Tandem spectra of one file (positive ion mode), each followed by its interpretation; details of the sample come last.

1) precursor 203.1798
# dominant [>50%]
203.180 [C15H23+ (precursor)],147.117 [C11H15+]
# major [20-50%]
119.086 [C9H11+],133.101 [C10H13+],105.070 [C8H9+],95.086 [C7H11+],109.101 [C8H13+]
# minor [5-20%]
161.133 [C12H17+],107.086 [C8H11+],81.070 [C6H9+],123.117 [C9H15+],121.101 [C9H13+],175.149 [C13H19+],93.070 [C7H9+]
-> Ion formula C15H23+; adduct and structure open. Estimated probability 1.00. RT 3.3 min.

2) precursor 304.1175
# dominant [>50%]
227.071 [C14H11O3+],201.055 [C12H9O3+],286.107 [C16H16NO4+],245.081 [C14H13O4+]
# major [20-50%]
269.081 [C16H13O4+],241.086 [C15H13O3+]
# minor [5-20%]
217.086 [C13H13O3+],243.065 [C14H11O4+],199.075 [C13H11O2+],225.055 [C14H9O3+],223.076 [C15H11O2+],260.092 [C14H14NO4+],215.071 [C13H11O3+],209.060 [C14H9O2+]
-> Ion C16H18NO5+, likely [M+H]+ of C16H17NO5; structure open. Estimated probability 0.98. RT 3.1 min.
Candidates for C16H17NO5 [M+H]+, with the chance of each: CC1OC(CC(N)=O)CC2C(=O)c3cccc(O)c3C(=O)C12 (in silico): 16%; other: 84%

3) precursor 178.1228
# dominant [>50%]
178.123 [C11H16NO+ (precursor)]
# major [20-50%]
119.049 [C8H7O+]
# minor [5-20%]
91.054 [C7H7+]
# trace [<5%]
132.089,106.073,105.034,136.084,118.073
-> Ion formula C11H16NO+; adduct and structure open. Estimated probability 1.00. RT 3.4 min.
Candidates for C11H16NO [M]+, with the chance of each: trimethyl(phenacyl)azanium, C[N+](C)(C)CC(=O)c1ccccc1: 31%; other: 69%

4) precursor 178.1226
# dominant [>50%]
178.123 [C11H16NO+ (precursor)]
# major [20-50%]
119.049 [C8H7O+]
# minor [5-20%]
91.054 [C7H7+]
-> Ion formula C11H16NO+; adduct and structure open. Estimated probability 0.99. RT 4.0 min.

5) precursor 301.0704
# dominant [>50%]
241.050 [C14H9O4+],213.055 [C13H9O3+]
# major [20-50%]
283.060 [C16H11O5+],237.055 [C15H9O3+],255.065 [C15H11O4+]
# minor [5-20%]
301.071 [C16H13O6+ (precursor)],227.070 [C14H11O3+],121.028 [C7H5O2+],239.070 [C15H11O3+],199.039 [C12H7O3+]
# trace [<5%]
213.090 [C14H13O2+],215.071 [C13H11O3+],211.075,185.060
-> Ion formula C16H13O6+; adduct and structure open. Estimated probability 1.00. RT 4.1 min.

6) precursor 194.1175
# dominant [>50%]
194.118 [C11H16NO2+ (precursor)]
# major [20-50%]
135.044 [C8H7O2+]
# trace [<5%]
162.086,107.049 [C7H7O+],97.991,153.081,116.002,107.086,109.102,144.075,142.075,130.065
-> Ion formula C11H16NO2+; adduct and structure open. Estimated probability 1.00. RT 3.7 min.

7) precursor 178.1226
# dominant [>50%]
178.123 [C11H16NO+ (precursor)]
# major [20-50%]
119.049 [C8H7O+]
# minor [5-20%]
91.054 [C7H7+]
# trace [<5%]
122.105,108.089,121.101,136.120
-> Ion formula C11H16NO+; adduct and structure open. Estimated probability 1.00. RT 3.7 min.
Candidates for C11H16NO [M]+, with the chance of each: trimethyl(phenacyl)azanium, C[N+](C)(C)CC(=O)c1ccccc1: 31%; other: 69%

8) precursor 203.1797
# dominant [>50%]
203.180 [C15H23+ (precursor)]
# major [20-50%]
147.117 [C11H15+],95.086 [C7H11+]
# minor [5-20%]
81.070 [C6H9+],109.101 [C8H13+],105.070 [C8H9+],107.086 [C8H11+],119.086 [C9H11+],133.101 [C10H13+],161.133 [C12H17+],175.149 [C13H19+],121.101 [C9H13+],93.070 [C7H9+],123.117 [C9H15+]
-> Ion formula C15H23+; adduct and structure open. Estimated probability 1.00. RT 3.7 min.

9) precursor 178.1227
# dominant [>50%]
178.123 [C11H16NO+ (precursor)]
# major [20-50%]
119.049 [C8H7O+]
# minor [5-20%]
91.054 [C7H7+]
-> Ion formula C11H16NO+; adduct and structure open. Estimated probability 1.00. RT 3.3 min.
Candidates for C11H16NO [M]+, with the chance of each: trimethyl(phenacyl)azanium, C[N+](C)(C)CC(=O)c1ccccc1: 28%; (2-formylphenyl)methyl-trimethylazanium, C[N+](C)(C)Cc1ccccc1C=O: 18%; [(E)-2-(4-hydroxyphenyl)ethenyl]-trimethylazanium, C[N+](C)(C)C=Cc1ccc(O)cc1: 13%; trimethyl-(4-methylbenzoyl)azanium, Cc1ccc(C(=O)[N+](C)(C)C)cc1: 5%; other: 36%

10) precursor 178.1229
# dominant [>50%]
178.123 [C11H16NO+ (precursor)]
# major [20-50%]
119.049 [C8H7O+]
# minor [5-20%]
91.054 [C7H7+]
# trace [<5%]
160.076
-> Ion formula C11H16NO+; adduct and structure open. Estimated probability 0.99. RT 3.1 min.
Candidates for C11H16NO [M]+, with the chance of each: trimethyl(phenacyl)azanium, C[N+](C)(C)CC(=O)c1ccccc1: 19%; [(E)-2-(4-hydroxyphenyl)ethenyl]-trimethylazanium, C[N+](C)(C)C=Cc1ccc(O)cc1: 6%; trimethyl-(4-methylbenzoyl)azanium, Cc1ccc(C(=O)[N+](C)(C)C)cc1: 6%; (2-formylphenyl)methyl-trimethylazanium, C[N+](C)(C)Cc1ccccc1C=O: 4%; other: 65%

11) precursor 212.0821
# dominant [>50%]
185.071 [C11H9N2O+],212.082 [C12H10N3O+ (precursor)]
# minor [5-20%]
167.060 [C11H7N2+]
# trace [<5%]
140.049
-> Ion C12H10N3O+, likely [M+H]+ of C12H9N3O; structure open. Estimated probability 1.00. RT 3.7 min.
Candidates for C12H9N3O [M+H]+, with the chance of each: 9H-pyrido[3,4-b]indole-3-carboxamide, NC(=O)c1cc2c(cn1)[nH]c1ccccc12: 18%; 9H-Pyrido[3,4-b]indole-1-carboxamide, NC(=O)c1nccc2c1[nH]c1ccccc12: 17%; other: 65%

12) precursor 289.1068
# dominant [>50%]
201.091 [C13H13O2+],229.086 [C14H13O3+]
# major [20-50%]
227.071 [C14H11O3+],289.107 [C16H17O5+ (precursor)],199.075 [C13H11O2+]
# minor [5-20%]
245.117 [C15H17O3+],211.076 [C14H11O2+],271.096 [C16H15O4+],225.091 [C15H13O2+],183.081 [C13H11O+],187.075 [C12H11O2+],243.102 [C15H15O3+],245.081 [C14H13O4+]
# trace [<5%]
181.065
-> Ion formula C16H17O5+; adduct and structure open. Estimated probability 1.00. RT 3.9 min.
Candidates for C16H16O5 [M+H]+, with the chance of each: 5-Deoxodihydrokalafungin, CC1OC(CC(=O)O)CC2=C1C(=O)c1c(O)cccc1C2: 18%; other: 82%

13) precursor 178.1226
# dominant [>50%]
178.123 [C11H16NO+ (precursor)]
# major [20-50%]
119.049 [C8H7O+]
# minor [5-20%]
91.054 [C7H7+]
# trace [<5%]
136.076 [C8H10NO+]
-> Ion formula C11H16NO+; adduct and structure open. Estimated probability 0.99. RT 3.0 min.

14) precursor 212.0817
# dominant [>50%]
185.071 [C11H9N2O+],212.081 [C12H10N3O+ (precursor)]
# minor [5-20%]
167.060 [C11H7N2+]
# trace [<5%]
140.049
-> Ion C12H10N3O+, likely [M+H]+ of C12H9N3O; structure open. Estimated probability 1.00. RT 4.0 min.
Candidates for C12H9N3O [M+H]+, with the chance of each: 9H-pyrido[3,4-b]indole-3-carboxamide, NC(=O)c1cc2c(cn1)[nH]c1ccccc12: 18%; 9H-Pyrido[3,4-b]indole-1-carboxamide, NC(=O)c1nccc2c1[nH]c1ccccc12: 17%; other: 65%

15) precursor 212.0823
# dominant [>50%]
185.071 [C11H9N2O+],212.082 [C12H10N3O+ (precursor)]
# minor [5-20%]
167.060 [C11H7N2+]
# trace [<5%]
91.054 [C7H7+],140.049
-> Ion C12H10N3O+, likely [M+H]+ of C12H9N3O; structure open. Estimated probability 1.00. RT 3.8 min.
Candidates for C12H9N3O [M+H]+, with the chance of each: 9H-pyrido[3,4-b]indole-3-carboxamide, NC(=O)c1cc2c(cn1)[nH]c1ccccc12: 18%; 9H-Pyrido[3,4-b]indole-1-carboxamide, NC(=O)c1nccc2c1[nH]c1ccccc12: 17%; other: 65%

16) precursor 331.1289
# dominant [>50%]
271.108 [C15H15N2O3+],269.128 [C16H17N2O2+],227.118 [C14H15N2O+]
# major [20-50%]
287.139 [C16H19N2O3+],253.097 [C15H13N2O2+]
# minor [5-20%]
225.103 [C14H13N2O+],313.118 [C17H17N2O4+],210.092 [C14H12NO+],285.123 [C16H17N2O3+]
# trace [<5%]
241.134 [C15H17N2O+],267.113,199.123,152.071,134.060
-> Ion C17H19N2O5+, likely [M+H]+ of C17H18N2O5; structure open. Estimated probability 0.97. RT 3.2 min.

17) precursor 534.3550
# dominant [>50%]
472.354 [C28H46N3O3+],454.344 [C28H44N3O2+],516.344 [C29H46N3O5+]
# major [20-50%]
534.355 [C29H48N3O6+ (precursor)]
# minor [5-20%]
428.329 [C26H42N3O2+],446.337 [C26H44N3O3+]
# trace [<5%]
119.086 [C9H11+],412.323 [C27H42NO2+],452.093,450.032,456.186,176.096,394.717,173.096
-> Ion C29H48N3O6+, likely [M+H]+ of C29H47N3O6; structure open. Estimated probability 0.90. RT 3.8 min.

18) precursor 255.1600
# dominant [>50%]
237.149 [C14H21O3+]
# minor [5-20%]
238.087,153.055 [C8H9O3+],191.143 [C13H19O+],81.070 [C6H9+],95.086 [C7H11+],121.101 [C9H13+],135.117 [C10H15+],86.060
# trace [<5%]
107.086 [C8H11+],109.101,93.070,123.117,163.148
-> Ion C14H23O4+, likely [M+H]+ of C14H22O4; structure open. Estimated probability 0.96. RT 3.4 min.

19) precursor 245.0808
# dominant [>50%]
199.075 [C13H11O2+],227.071 [C14H11O3+]
# major [20-50%]
181.065 [C13H9O+]
# minor [5-20%]
185.060 [C12H9O2+],245.081 [C14H13O4+ (precursor)],171.081 [C12H11O+],209.060 [C14H9O2+]
# trace [<5%]
160.052,227.107,153.070,187.076
-> Ion C14H13O4+, likely [M+H]+ of C14H12O4; structure open. Estimated probability 0.85. RT 3.7 min.

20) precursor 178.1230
# dominant [>50%]
178.123 [C11H16NO+ (precursor)]
# major [20-50%]
119.049 [C8H7O+]
# minor [5-20%]
91.054 [C7H7+]
-> Ion formula C11H16NO+; adduct and structure open. Estimated probability 1.00. RT 3.6 min.
Candidates for C11H16NO [M]+, with the chance of each: trimethyl(phenacyl)azanium, C[N+](C)(C)CC(=O)c1ccccc1: 15%; (2-formylphenyl)methyl-trimethylazanium, C[N+](C)(C)Cc1ccccc1C=O: 5%; other: 80%

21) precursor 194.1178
# dominant [>50%]
194.118 [C11H16NO2+ (precursor)]
# major [20-50%]
135.044 [C8H7O2+]
# minor [5-20%]
135.117 [C10H15+],91.054 [C7H7+]
# trace [<5%]
93.070 [C7H9+],107.049 [C7H7O+],134.060 [C8H8NO+],177.127,107.086,138.091,159.117,149.132
-> Ion formula C11H16NO2+; adduct and structure open. Estimated probability 0.99. RT 3.6 min.

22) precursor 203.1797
# dominant [>50%]
203.180 [C15H23+ (precursor)],147.117 [C11H15+]
# major [20-50%]
95.086 [C7H11+],105.070 [C8H9+]
# minor [5-20%]
119.086 [C9H11+],107.086 [C8H11+],109.102 [C8H13+],161.133 [C12H17+],133.101 [C10H13+],81.070 [C6H9+],121.101 [C9H13+],175.148 [C13H19+],93.070 [C7H9+],123.117 [C9H15+]
-> Ion formula C15H23+; adduct and structure open. Estimated probability 1.00. RT 3.8 min.

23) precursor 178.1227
# dominant [>50%]
178.123 [C11H16NO+ (precursor)]
# major [20-50%]
119.049 [C8H7O+]
# minor [5-20%]
91.054 [C7H7+]
# trace [<5%]
96.089,95.086
-> Ion formula C11H16NO+; adduct and structure open. Estimated probability 1.00. RT 4.1 min.

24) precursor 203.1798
# dominant [>50%]
203.180 [C15H23+ (precursor)],147.117 [C11H15+]
# major [20-50%]
125.096,119.086 [C9H11+],97.101 [C7H13+],95.086 [C7H11+],105.070 [C8H9+],133.101 [C10H13+],109.101 [C8H13+],107.086 [C8H11+]
# minor [5-20%]
161.133 [C12H17+],81.070 [C6H9+],83.086 [C6H11+],123.117 [C9H15+]
-> Ion formula C15H23+; adduct and structure open. Estimated probability 1.00. RT 3.6 min.

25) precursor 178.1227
# dominant [>50%]
178.123 [C11H16NO+ (precursor)]
# major [20-50%]
119.049 [C8H7O+]
# minor [5-20%]
91.054 [C7H7+]
# trace [<5%]
160.076
-> Ion formula C11H16NO+; adduct and structure open. Estimated probability 0.99. RT 3.2 min.
Candidates for C11H16NO [M]+, with the chance of each: trimethyl(phenacyl)azanium, C[N+](C)(C)CC(=O)c1ccccc1: 19%; [(E)-2-(4-hydroxyphenyl)ethenyl]-trimethylazanium, C[N+](C)(C)C=Cc1ccc(O)cc1: 6%; trimethyl-(4-methylbenzoyl)azanium, Cc1ccc(C(=O)[N+](C)(C)C)cc1: 6%; (2-formylphenyl)methyl-trimethylazanium, C[N+](C)(C)Cc1ccccc1C=O: 4%; other: 65%

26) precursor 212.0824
# dominant [>50%]
185.071 [C11H9N2O+],212.082 [C12H10N3O+ (precursor)]
# minor [5-20%]
88.953
# trace [<5%]
137.023
-> Ion C12H10N3O+, likely [M+H]+ of C12H9N3O; structure open. Estimated probability 1.00. RT 3.5 min.
Candidates for C12H9N3O [M+H]+, with the chance of each: 9H-pyrido[3,4-b]indole-3-carboxamide, NC(=O)c1cc2c(cn1)[nH]c1ccccc12: 18%; 9H-Pyrido[3,4-b]indole-1-carboxamide, NC(=O)c1nccc2c1[nH]c1ccccc12: 17%; other: 65%

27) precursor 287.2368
# dominant [>50%]
287.236 [C20H31O+ (precursor)]
# major [20-50%]
269.226 [C20H29+],243.194,242.212,213.164 [C16H21+]
# minor [5-20%]
171.117 [C13H15+],157.101 [C12H13+],95.085 [C7H11+],81.070 [C6H9+],189.164 [C14H21+],227.180 [C17H23+],109.101 [C8H13+],173.133 [C13H17+],147.117 [C11H15+]
-> Ion formula C20H31O+; adduct and structure open. Estimated probability 1.00. RT 4.2 min.

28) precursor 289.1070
# dominant [>50%]
201.091 [C13H13O2+]
# major [20-50%]
227.071 [C14H11O3+],199.076 [C13H11O2+],271.097 [C16H15O4+]
# minor [5-20%]
225.091 [C15H13O2+],229.086 [C14H13O3+],245.081 [C14H13O4+],289.107 [C16H17O5+ (precursor)],245.117 [C15H17O3+],211.076 [C14H11O2+],242.058,161.060 [C10H9O2+],187.075 [C12H11O2+],90.977
-> Ion formula C16H17O5+; adduct and structure open. Estimated probability 1.00. RT 3.8 min.
Candidates for C16H16O5 [M+H]+, with the chance of each: 5-Deoxodihydrokalafungin, CC1OC(CC(=O)O)CC2=C1C(=O)c1c(O)cccc1C2: 18%; other: 82%

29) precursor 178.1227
# dominant [>50%]
178.123 [C11H16NO+ (precursor)]
# major [20-50%]
119.049 [C8H7O+]
# minor [5-20%]
91.054 [C7H7+]
# trace [<5%]
122.060 [C7H8NO+],96.089,95.086,136.076,122.104
-> Ion formula C11H16NO+; adduct and structure open. Estimated probability 1.00. RT 4.2 min.
Candidates for C11H16NO [M]+, with the chance of each: [(E)-2-(4-hydroxyphenyl)ethenyl]-trimethylazanium, C[N+](C)(C)C=Cc1ccc(O)cc1: 12%; trimethyl(phenacyl)azanium, C[N+](C)(C)CC(=O)c1ccccc1: 10%; trimethyl-(4-methylbenzoyl)azanium, Cc1ccc(C(=O)[N+](C)(C)C)cc1: 6%; (2-formylphenyl)methyl-trimethylazanium, C[N+](C)(C)Cc1ccccc1C=O: 5%; other: 67%

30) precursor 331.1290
# dominant [>50%]
271.108 [C15H15N2O3+],269.128 [C16H17N2O2+]
# major [20-50%]
287.139 [C16H19N2O3+],227.118 [C14H15N2O+],210.092 [C14H12NO+]
# minor [5-20%]
253.097 [C15H13N2O2+],272.116 [C15H16N2O3+•],270.113 [C16H16NO3+],313.118 [C17H17N2O4+],225.102 [C14H13N2O+],252.102 [C16H14NO2+],224.108 [C15H14NO+],314.194,225.067 [C13H9N2O2+]
-> Ion C17H19N2O5+, likely [M+H]+ of C17H18N2O5; structure open. Estimated probability 0.93. RT 3.6 min.

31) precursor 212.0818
# dominant [>50%]
185.071 [C11H9N2O+],212.081 [C12H10N3O+ (precursor)]
# minor [5-20%]
167.060 [C11H7N2+]
# trace [<5%]
140.049,88.953
-> Ion C12H10N3O+, likely [M+H]+ of C12H9N3O; structure open. Estimated probability 1.00. RT 4.2 min.
Candidates for C12H9N3O [M+H]+, with the chance of each: 9H-pyrido[3,4-b]indole-3-carboxamide, NC(=O)c1cc2c(cn1)[nH]c1ccccc12: 18%; 9H-Pyrido[3,4-b]indole-1-carboxamide, NC(=O)c1nccc2c1[nH]c1ccccc12: 17%; other: 65%

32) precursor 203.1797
# dominant [>50%]
203.180 [C15H23+ (precursor)],147.117 [C11H15+]
# major [20-50%]
119.086 [C9H11+],105.070 [C8H9+],133.101 [C10H13+],95.086 [C7H11+],161.133 [C12H17+],109.101 [C8H13+]
# minor [5-20%]
81.070 [C6H9+],107.086 [C8H11+],121.101 [C9H13+],175.148 [C13H19+],93.070 [C7H9+],91.054 [C7H7+]
-> Ion formula C15H23+; adduct and structure open. Estimated probability 1.00. RT 3.9 min.

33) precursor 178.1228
# dominant [>50%]
178.123 [C11H16NO+ (precursor)]
# major [20-50%]
119.049 [C8H7O+]
# minor [5-20%]
91.054 [C7H7+]
-> Ion formula C11H16NO+; adduct and structure open. Estimated probability 1.00. RT 3.5 min.
Candidates for C11H16NO [M]+, with the chance of each: trimethyl(phenacyl)azanium, C[N+](C)(C)CC(=O)c1ccccc1: 28%; (2-formylphenyl)methyl-trimethylazanium, C[N+](C)(C)Cc1ccccc1C=O: 18%; [(E)-2-(4-hydroxyphenyl)ethenyl]-trimethylazanium, C[N+](C)(C)C=Cc1ccc(O)cc1: 13%; trimethyl-(4-methylbenzoyl)azanium, Cc1ccc(C(=O)[N+](C)(C)C)cc1: 5%; other: 36%

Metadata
Source: Amycolatopsis
Acquired on: Q-Exactive
Study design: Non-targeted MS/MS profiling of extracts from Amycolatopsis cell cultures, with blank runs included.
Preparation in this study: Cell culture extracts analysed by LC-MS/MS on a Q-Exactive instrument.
Method: Q-Exactive LC-MS/MS
Material: cell culture extract
Dataset: Amycolatopsis Extracts
MassIVE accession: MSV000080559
